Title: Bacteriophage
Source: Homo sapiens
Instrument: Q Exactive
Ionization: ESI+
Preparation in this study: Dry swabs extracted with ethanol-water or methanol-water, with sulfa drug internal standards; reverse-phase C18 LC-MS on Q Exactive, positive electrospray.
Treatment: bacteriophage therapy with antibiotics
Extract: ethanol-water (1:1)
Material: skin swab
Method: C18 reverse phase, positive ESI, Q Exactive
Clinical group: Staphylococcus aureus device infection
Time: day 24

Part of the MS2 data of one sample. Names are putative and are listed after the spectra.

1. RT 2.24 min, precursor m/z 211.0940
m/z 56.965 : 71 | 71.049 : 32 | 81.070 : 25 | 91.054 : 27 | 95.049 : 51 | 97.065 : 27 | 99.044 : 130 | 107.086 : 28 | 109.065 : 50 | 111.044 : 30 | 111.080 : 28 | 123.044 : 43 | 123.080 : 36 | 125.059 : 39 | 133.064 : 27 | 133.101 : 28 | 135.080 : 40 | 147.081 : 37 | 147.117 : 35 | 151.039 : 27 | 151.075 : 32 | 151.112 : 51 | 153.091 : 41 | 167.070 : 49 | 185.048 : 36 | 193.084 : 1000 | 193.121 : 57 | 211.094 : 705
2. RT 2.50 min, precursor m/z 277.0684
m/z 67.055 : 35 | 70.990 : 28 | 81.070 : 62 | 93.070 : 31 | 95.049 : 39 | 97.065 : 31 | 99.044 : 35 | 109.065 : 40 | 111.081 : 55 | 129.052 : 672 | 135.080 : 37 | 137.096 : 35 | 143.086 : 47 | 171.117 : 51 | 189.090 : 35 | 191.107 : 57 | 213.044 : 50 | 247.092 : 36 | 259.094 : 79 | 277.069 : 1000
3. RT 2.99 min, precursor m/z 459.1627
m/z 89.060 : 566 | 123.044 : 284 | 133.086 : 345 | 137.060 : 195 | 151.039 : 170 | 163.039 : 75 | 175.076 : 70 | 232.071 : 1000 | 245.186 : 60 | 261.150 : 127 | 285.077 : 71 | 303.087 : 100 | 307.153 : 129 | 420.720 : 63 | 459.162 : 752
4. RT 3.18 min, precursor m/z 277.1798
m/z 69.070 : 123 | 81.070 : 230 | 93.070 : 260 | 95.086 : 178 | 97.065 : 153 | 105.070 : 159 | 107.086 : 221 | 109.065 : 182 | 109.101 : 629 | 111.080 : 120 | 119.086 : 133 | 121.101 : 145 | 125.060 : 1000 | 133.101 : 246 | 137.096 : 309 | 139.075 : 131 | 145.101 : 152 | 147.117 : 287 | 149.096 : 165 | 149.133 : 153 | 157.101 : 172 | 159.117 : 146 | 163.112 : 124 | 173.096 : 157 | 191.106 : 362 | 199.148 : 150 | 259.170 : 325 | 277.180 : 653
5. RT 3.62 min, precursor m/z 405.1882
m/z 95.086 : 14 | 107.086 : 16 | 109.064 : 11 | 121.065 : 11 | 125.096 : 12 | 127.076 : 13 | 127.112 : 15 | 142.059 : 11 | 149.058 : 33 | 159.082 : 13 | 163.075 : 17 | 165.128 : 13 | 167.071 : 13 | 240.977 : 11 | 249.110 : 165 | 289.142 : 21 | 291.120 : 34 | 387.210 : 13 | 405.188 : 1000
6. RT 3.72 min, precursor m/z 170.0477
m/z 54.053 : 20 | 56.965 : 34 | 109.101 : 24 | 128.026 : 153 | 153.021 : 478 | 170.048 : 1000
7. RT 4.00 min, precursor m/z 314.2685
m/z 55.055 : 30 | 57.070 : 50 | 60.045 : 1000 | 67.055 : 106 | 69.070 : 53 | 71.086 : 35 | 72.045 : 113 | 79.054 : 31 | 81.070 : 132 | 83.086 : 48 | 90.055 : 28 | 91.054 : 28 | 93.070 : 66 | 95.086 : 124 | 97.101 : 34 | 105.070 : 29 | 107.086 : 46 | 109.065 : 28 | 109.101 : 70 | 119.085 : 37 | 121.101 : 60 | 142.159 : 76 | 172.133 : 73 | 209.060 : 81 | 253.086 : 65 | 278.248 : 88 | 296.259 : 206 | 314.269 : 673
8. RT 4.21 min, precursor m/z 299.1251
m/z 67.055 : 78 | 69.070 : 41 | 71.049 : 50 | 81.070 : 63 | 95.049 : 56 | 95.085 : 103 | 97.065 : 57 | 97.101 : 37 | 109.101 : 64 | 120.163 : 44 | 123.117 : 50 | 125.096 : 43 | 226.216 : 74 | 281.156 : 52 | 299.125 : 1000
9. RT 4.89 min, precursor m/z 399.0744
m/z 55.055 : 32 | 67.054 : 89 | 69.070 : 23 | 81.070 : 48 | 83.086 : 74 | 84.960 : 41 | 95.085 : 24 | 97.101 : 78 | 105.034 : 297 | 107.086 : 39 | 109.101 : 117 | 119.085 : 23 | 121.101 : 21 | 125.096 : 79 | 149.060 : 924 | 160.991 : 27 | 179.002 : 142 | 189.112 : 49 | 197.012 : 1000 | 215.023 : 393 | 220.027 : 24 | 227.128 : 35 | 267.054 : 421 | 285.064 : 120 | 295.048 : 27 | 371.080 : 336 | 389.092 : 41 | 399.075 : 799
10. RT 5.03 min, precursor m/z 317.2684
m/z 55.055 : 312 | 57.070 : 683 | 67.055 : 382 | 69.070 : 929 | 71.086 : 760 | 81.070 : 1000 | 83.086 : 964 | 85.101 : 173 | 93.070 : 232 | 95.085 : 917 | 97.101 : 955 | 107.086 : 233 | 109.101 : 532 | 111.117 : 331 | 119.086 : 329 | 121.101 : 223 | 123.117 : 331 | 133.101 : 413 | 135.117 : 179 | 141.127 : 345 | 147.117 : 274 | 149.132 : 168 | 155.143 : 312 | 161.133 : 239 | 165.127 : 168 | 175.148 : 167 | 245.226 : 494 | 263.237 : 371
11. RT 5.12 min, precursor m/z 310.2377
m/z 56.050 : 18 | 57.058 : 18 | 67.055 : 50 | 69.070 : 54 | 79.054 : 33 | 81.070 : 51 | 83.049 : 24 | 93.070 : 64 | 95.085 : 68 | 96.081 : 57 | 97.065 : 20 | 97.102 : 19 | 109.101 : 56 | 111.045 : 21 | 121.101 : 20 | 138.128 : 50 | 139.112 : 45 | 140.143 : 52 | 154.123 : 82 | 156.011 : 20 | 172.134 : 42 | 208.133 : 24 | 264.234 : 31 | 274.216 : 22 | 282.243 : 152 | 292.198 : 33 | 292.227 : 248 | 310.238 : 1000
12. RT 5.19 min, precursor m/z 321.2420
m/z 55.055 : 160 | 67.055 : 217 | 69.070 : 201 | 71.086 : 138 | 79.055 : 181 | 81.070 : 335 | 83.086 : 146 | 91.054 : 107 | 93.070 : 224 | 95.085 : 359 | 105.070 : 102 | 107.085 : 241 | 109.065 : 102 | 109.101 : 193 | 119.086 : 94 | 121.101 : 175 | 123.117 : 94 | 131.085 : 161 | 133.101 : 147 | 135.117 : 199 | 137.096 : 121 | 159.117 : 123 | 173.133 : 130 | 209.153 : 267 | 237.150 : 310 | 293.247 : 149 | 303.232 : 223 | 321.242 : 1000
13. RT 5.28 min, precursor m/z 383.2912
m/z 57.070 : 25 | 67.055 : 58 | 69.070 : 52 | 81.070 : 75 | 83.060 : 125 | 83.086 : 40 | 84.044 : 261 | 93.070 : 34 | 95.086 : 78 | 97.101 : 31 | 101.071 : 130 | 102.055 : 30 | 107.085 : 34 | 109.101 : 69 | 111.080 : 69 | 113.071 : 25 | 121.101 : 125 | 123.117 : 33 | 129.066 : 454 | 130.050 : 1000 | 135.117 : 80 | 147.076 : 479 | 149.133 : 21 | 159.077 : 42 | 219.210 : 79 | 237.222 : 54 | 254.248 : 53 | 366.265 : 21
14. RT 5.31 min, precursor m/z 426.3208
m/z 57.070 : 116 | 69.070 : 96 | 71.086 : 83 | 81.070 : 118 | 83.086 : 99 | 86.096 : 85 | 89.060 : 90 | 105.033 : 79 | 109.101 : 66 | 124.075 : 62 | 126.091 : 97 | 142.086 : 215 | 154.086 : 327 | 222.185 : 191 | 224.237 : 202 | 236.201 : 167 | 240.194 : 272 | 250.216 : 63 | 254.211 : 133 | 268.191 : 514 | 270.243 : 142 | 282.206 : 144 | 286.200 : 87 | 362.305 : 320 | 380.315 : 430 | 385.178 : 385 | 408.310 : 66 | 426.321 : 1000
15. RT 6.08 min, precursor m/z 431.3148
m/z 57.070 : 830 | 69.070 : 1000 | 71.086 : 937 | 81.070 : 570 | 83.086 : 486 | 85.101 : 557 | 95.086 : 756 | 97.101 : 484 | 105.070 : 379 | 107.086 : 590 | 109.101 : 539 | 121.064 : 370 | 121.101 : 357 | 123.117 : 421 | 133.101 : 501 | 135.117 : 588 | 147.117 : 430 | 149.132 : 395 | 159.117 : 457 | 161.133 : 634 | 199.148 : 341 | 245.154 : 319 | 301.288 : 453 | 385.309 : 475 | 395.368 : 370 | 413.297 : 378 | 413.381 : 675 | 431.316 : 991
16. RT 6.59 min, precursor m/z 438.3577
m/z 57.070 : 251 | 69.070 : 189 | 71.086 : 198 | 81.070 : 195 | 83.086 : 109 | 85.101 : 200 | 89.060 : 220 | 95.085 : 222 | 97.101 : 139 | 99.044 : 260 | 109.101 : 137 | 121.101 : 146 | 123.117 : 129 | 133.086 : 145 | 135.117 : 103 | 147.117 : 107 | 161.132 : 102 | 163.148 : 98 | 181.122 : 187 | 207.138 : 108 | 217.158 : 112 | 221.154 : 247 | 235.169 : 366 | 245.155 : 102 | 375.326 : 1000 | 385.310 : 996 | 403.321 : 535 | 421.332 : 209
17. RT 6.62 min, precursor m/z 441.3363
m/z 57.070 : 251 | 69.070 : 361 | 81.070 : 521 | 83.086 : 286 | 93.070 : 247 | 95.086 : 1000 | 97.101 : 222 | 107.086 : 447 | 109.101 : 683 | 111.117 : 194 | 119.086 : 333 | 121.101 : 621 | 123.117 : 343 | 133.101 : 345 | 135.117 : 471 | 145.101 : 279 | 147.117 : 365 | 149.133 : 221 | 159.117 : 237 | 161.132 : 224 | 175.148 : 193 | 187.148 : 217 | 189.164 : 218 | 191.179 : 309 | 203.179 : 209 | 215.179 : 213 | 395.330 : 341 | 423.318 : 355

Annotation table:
1 (211.0940): Ion C9H16NaO4+, likely [M+Na]+ of C9H16O4; structure open.
Peak assignments: m/z 211.094 C9H16NaO4+ precursor; m/z 193.084 C9H14NaO3+; m/z 153.091 C9H13O2+; m/z 123.044 C7H7O2+; m/z 109.065 C7H9O+; m/z 99.044 C5H7O2+; m/z 95.049 C6H7O+
2 (277.0684): Ion C12H14NaO6+, likely [M+Na]+ of C12H14O6; structure open.
Peak assignments: m/z 277.069 C12H14NaO6+ precursor; m/z 189.090 C10H14NaO2+; m/z 137.096 C9H13O+; m/z 135.080 C9H11O+; m/z 129.052 C4H10NaO3+; m/z 111.081 C7H11O+; m/z 109.065 C7H9O+; m/z 99.044 C5H7O2+; m/z 97.065 C6H9O+; m/z 95.049 C6H7O+; m/z 93.070 C7H9+; m/z 81.070 C6H9+; m/z 67.055 C5H7+
3 (459.1627): Ion C22H28NaO9+, likely [M+Na]+ of C22H28O9; structure open.
Peak assignments: m/z 459.162 C22H28NaO9+ precursor; m/z 307.153 C15H24NaO5+; m/z 303.087 C16H15O6+; m/z 232.071 C11H13NaO4+•; m/z 163.039 C9H7O3+; m/z 151.039 C8H7O3+; m/z 137.060 C8H9O2+; m/z 133.086 C6H13O3+; m/z 123.044 C7H7O2+; m/z 89.060 C4H9O2+
Ranked candidates for C22H28O9 [M+Na]+: COc1cc(C(O)C(CO)Oc2c(OC)cc(C=CCO)cc2OC)cc(OC)c1O (0.52); other (0.48)
4 (277.1798): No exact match. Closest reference: Dihydroartemisinin, CC1CCC2C(C)C(O)OC3OC4(C)CCC1C32OO4 ([M+H-2H2O]+ 249.1485), shifted by +28.0313 (+C2H4). 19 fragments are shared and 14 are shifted. Ion formula C17H25O3+. The scaffold is a hypothesis.
Peak assignments: m/z 277.180 C17H25O3+ precursor; m/z 259.170 C17H23O2+; m/z 199.148 C15H19+; m/z 191.106 C12H15O2+; m/z 173.096 C12H13O+; m/z 163.112 C11H15O+; m/z 159.117 C12H15+; m/z 157.101 C12H13+; m/z 149.133 C11H17+; m/z 149.096 C10H13O+; m/z 147.117 C11H15+; m/z 145.101 C11H13+; m/z 137.096 C9H13O+; m/z 133.101 C10H13+; m/z 125.060 C7H9O2+; m/z 121.101 C9H13+; m/z 119.086 C9H11+; m/z 111.080 C7H11O+; m/z 109.101 C8H13+; m/z 109.065 C7H9O+; m/z 107.086 C8H11+; m/z 105.070 C8H9+; m/z 97.065 C6H9O+; m/z 95.086 C7H11+; m/z 93.070 C7H9+; m/z 81.070 C6H9+
5 (405.1882): Ion C20H30NaO7+, likely [M+Na]+ of C20H30O7; structure open.
Peak assignments: m/z 405.188 C20H30NaO7+ precursor; m/z 291.120 C14H20NaO5+; m/z 289.142 C15H22NaO4+; m/z 249.110 C12H18NaO4+; m/z 167.071 C9H11O3+; m/z 165.128 C11H17O+; m/z 163.075 C10H11O2+; m/z 149.058 C7H10NaO2+; m/z 127.112 C8H15O+; m/z 127.076 C7H11O2+; m/z 125.096 C8H13O+; m/z 121.065 C8H9O+; m/z 109.064 C7H9O+; m/z 107.086 C8H11+; m/z 95.086 C7H11+
Ranked candidates for C20H30O7 [M+Na]+: Botcinin I, CCCCC(=O)C=CC(=O)OC1C(C)OC2(C)C(O)C(C)C(=O)OC2C1C (0.39); other (0.61)
6 (170.0477): Ion C7H9ClN3+, likely [M+H]+ of C7H8ClN3; structure open.
Peak assignments: m/z 170.048 C7H9ClN3+ precursor; m/z 153.021 C7H6ClN2+; m/z 128.026 C6H7ClN+
Ranked candidates for C7H8ClN3 [M+H]+: 4-chlorophenylguanidine, N=C(N)Nc1ccc(Cl)cc1 (0.39); 2-(3-chlorophenyl)guanidine, NC(N)=Nc1cccc(Cl)c1 (0.05); other (0.56)
7 (314.2685): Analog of 3-hydroxyhexadecanoyl glycine (CCCCCCCCCCCCCC(O)CC(=O)NCC(=O)O); mass difference -15.9949, -O. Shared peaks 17, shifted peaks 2. Ion C18H36NO3+, neutral C18H35NO3. The scaffold is a hypothesis.
Peak assignments: m/z 314.269 C18H36NO3+ precursor; m/z 296.259 C18H34NO2+; m/z 121.101 C9H13+; m/z 109.101 C8H13+; m/z 107.086 C8H11+; m/z 97.101 C7H13+; m/z 95.086 C7H11+; m/z 93.070 C7H9+; m/z 83.086 C6H11+; m/z 81.070 C6H9+; m/z 79.054 C6H7+; m/z 71.086 C5H11+; m/z 69.070 C5H9+; m/z 67.055 C5H7+; m/z 60.045 C2H6NO+; m/z 57.070 C4H9+; m/z 55.055 C4H7+
8 (299.1251): Composition C16H20NaO4+; not identified further. Another ion of the same compound would help confirm this.
Peak assignments: m/z 299.125 C16H20NaO4+ precursor; m/z 125.096 C8H13O+; m/z 123.117 C9H15+; m/z 109.101 C8H13+; m/z 97.101 C7H13+; m/z 97.065 C6H9O+; m/z 95.085 C7H11+; m/z 95.049 C6H7O+; m/z 81.070 C6H9+; m/z 71.049 C4H7O+; m/z 69.070 C5H9+; m/z 67.055 C5H7+
9 (399.0744): Precursor ion composition C17H19O9S+; no structure assigned.
Peak assignments: m/z 399.075 C17H19O9S+ precursor; m/z 371.080 C16H19O8S+; m/z 267.054 C9H15O7S+; m/z 215.023 C5H11O7S+; m/z 197.012 C5H9O6S+; m/z 179.002 C5H7O5S+; m/z 149.060 C9H9O2+; m/z 125.096 C8H13O+; m/z 109.101 C8H13+; m/z 105.034 C7H5O+; m/z 97.101 C7H13+; m/z 83.086 C6H11+; m/z 81.070 C6H9+; m/z 67.054 C5H7+
10 (317.2684): Level 3: C18H36O4 | [M+H]+ | 9,10-Dihydroxystearic acid or isomer | CCCCCCCCC(O)C(O)CCCCCCCC(=O)O Chain isomers are possible. Compound class: Lipids and lipid-like molecules > Fatty Acyls.
Peak assignments: m/z 263.237 C18H31O+; m/z 109.101 C8H13+; m/z 97.101 C7H13+; m/z 95.085 C7H11+; m/z 83.086 C6H11+; m/z 81.070 C6H9+; m/z 71.086 C5H11+; m/z 69.070 C5H9+; m/z 67.055 C5H7+; m/z 57.070 C4H9+; m/z 55.055 C4H7+
11 (310.2377): Composition C18H32NO3+; not identified further.
Peak assignments: m/z 310.238 C18H32NO3+ precursor; m/z 292.227 C18H30NO2+; m/z 282.243 C17H32NO2+; m/z 274.216 C18H28NO+; m/z 208.133 C12H18NO2+; m/z 172.134 C9H18NO2+; m/z 154.123 C9H16NO+; m/z 140.143 C9H18N+; m/z 139.112 C9H15O+; m/z 138.128 C9H16N+; m/z 121.101 C9H13+; m/z 111.045 C6H7O2+; m/z 109.101 C8H13+; m/z 97.102 C7H13+; m/z 97.065 C6H9O+; m/z 96.081 C6H10N+; m/z 95.085 C7H11+; m/z 93.070 C7H9+; m/z 83.049 C5H7O+; m/z 81.070 C6H9+; m/z 79.054 C6H7+; m/z 69.070 C5H9+; m/z 67.055 C5H7+; m/z 56.050 C3H6N+
12 (321.2420): Composition C20H33O3+; not identified further.
Peak assignments: m/z 321.242 C20H33O3+ precursor; m/z 303.232 C20H31O2+; m/z 293.247 C19H33O2+; m/z 209.153 C13H21O2+; m/z 173.133 C13H17+; m/z 159.117 C12H15+; m/z 137.096 C9H13O+; m/z 135.117 C10H15+; m/z 133.101 C10H13+; m/z 131.085 C10H11+; m/z 123.117 C9H15+; m/z 121.101 C9H13+; m/z 119.086 C9H11+; m/z 109.101 C8H13+; m/z 109.065 C7H9O+; m/z 107.085 C8H11+; m/z 105.070 C8H9+; m/z 95.085 C7H11+; m/z 93.070 C7H9+; m/z 91.054 C7H7+; m/z 83.086 C6H11+; m/z 81.070 C6H9+; m/z 79.055 C6H7+; m/z 71.086 C5H11+; m/z 69.070 C5H9+; m/z 67.055 C5H7+; m/z 55.055 C4H7+
Ranked candidates for C20H32O3 [M+H]+: 6-Oxocativic acid, CC1=CC(=O)C2C(C)(C)CCCC2(C)C1CCC(C)CC(=O)O (0.06); other (0.94)
13 (383.2912): Composition C21H39N2O4+; not identified further.
Peak assignments: m/z 254.248 C16H32NO+; m/z 237.222 C16H29O+; m/z 219.210 C16H27+; m/z 159.077 C6H11N2O3+; m/z 147.076 C5H11N2O3+; m/z 135.117 C10H15+; m/z 130.050 C5H8NO3+; m/z 129.066 C5H9N2O2+; m/z 121.101 C9H13+; m/z 111.080 C7H11O+; m/z 109.101 C8H13+; m/z 101.071 C4H9N2O+; m/z 95.086 C7H11+; m/z 84.044 C4H6NO+; m/z 83.060 C4H7N2+; m/z 81.070 C6H9+; m/z 69.070 C5H9+; m/z 67.055 C5H7+
14 (426.3208): Composition C24H44NO5+; not identified further.
Peak assignments: m/z 426.321 C24H44NO5+ precursor; m/z 408.310 C24H42NO4+; m/z 380.315 C23H42NO3+; m/z 362.305 C23H40NO2+; m/z 282.206 C16H28NO3+; m/z 270.243 C16H32NO2+; m/z 268.191 C15H26NO3+; m/z 254.211 C15H28NO2+; m/z 236.201 C15H26NO+; m/z 224.237 C15H30N+; m/z 222.185 C14H24NO+; m/z 154.086 C8H12NO2+; m/z 142.086 C7H12NO2+; m/z 126.091 C7H12NO+; m/z 124.075 C7H10NO+; m/z 109.101 C8H13+; m/z 105.033 C7H5O+; m/z 86.096 C5H12N+; m/z 83.086 C6H11+; m/z 81.070 C6H9+; m/z 71.086 C5H11+; m/z 69.070 C5H9+; m/z 57.070 C4H9+
15 (431.3148): Composition C27H43O4+; not identified further.
Peak assignments: m/z 431.316 C27H43O4+ precursor; m/z 385.309 C26H41O2+; m/z 301.288 C22H37+; m/z 245.154 C16H21O2+; m/z 199.148 C15H19+; m/z 161.133 C12H17+; m/z 159.117 C12H15+; m/z 149.132 C11H17+; m/z 147.117 C11H15+; m/z 135.117 C10H15+; m/z 133.101 C10H13+; m/z 123.117 C9H15+; m/z 121.101 C9H13+; m/z 121.064 C8H9O+; m/z 109.101 C8H13+; m/z 107.086 C8H11+; m/z 105.070 C8H9+; m/z 97.101 C7H13+; m/z 95.086 C7H11+; m/z 85.101 C6H13+; m/z 83.086 C6H11+; m/z 81.070 C6H9+; m/z 71.086 C5H11+; m/z 69.070 C5H9+; m/z 57.070 C4H9+
16 (438.3577): Ion C26H48NO4+, likely [M+NH4]+ of C26H44O4; structure open.
Peak assignments: m/z 421.332 C26H45O4+; m/z 403.321 C26H43O3+; m/z 385.310 C26H41O2+; m/z 375.326 C25H43O2+; m/z 235.169 C15H23O2+; m/z 221.154 C14H21O2+; m/z 217.158 C15H21O+; m/z 207.138 C13H19O2+; m/z 181.122 C11H17O2+; m/z 163.148 C12H19+; m/z 161.132 C12H17+; m/z 147.117 C11H15+; m/z 135.117 C10H15+; m/z 123.117 C9H15+; m/z 121.101 C9H13+; m/z 109.101 C8H13+; m/z 99.044 C5H7O2+; m/z 97.101 C7H13+; m/z 95.085 C7H11+; m/z 85.101 C6H13+; m/z 83.086 C6H11+; m/z 81.070 C6H9+; m/z 71.086 C5H11+; m/z 69.070 C5H9+; m/z 57.070 C4H9+
17 (441.3363): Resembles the [M+H-H2O]+ spectrum of Ursolic acid (CC1CCC2(C(=O)O)CCC3(C)C(=CCC4C5(C)CCC(O)C(C)(C)C5CCC43C)C2C1C, m/z 439.3571); the precursor differs by +O -CH2. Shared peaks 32, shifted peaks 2. Ion formula C29H45O3+. The scaffold is a hypothesis.
Peak assignments: m/z 395.330 C28H43O+; m/z 215.179 C16H23+; m/z 203.179 C15H23+; m/z 191.179 C14H23+; m/z 189.164 C14H21+; m/z 187.148 C14H19+; m/z 175.148 C13H19+; m/z 161.132 C12H17+; m/z 159.117 C12H15+; m/z 149.133 C11H17+; m/z 147.117 C11H15+; m/z 145.101 C11H13+; m/z 135.117 C10H15+; m/z 133.101 C10H13+; m/z 123.117 C9H15+; m/z 121.101 C9H13+; m/z 119.086 C9H11+; m/z 109.101 C8H13+; m/z 107.086 C8H11+; m/z 97.101 C7H13+; m/z 95.086 C7H11+; m/z 93.070 C7H9+; m/z 83.086 C6H11+; m/z 81.070 C6H9+; m/z 69.070 C5H9+; m/z 57.070 C4H9+
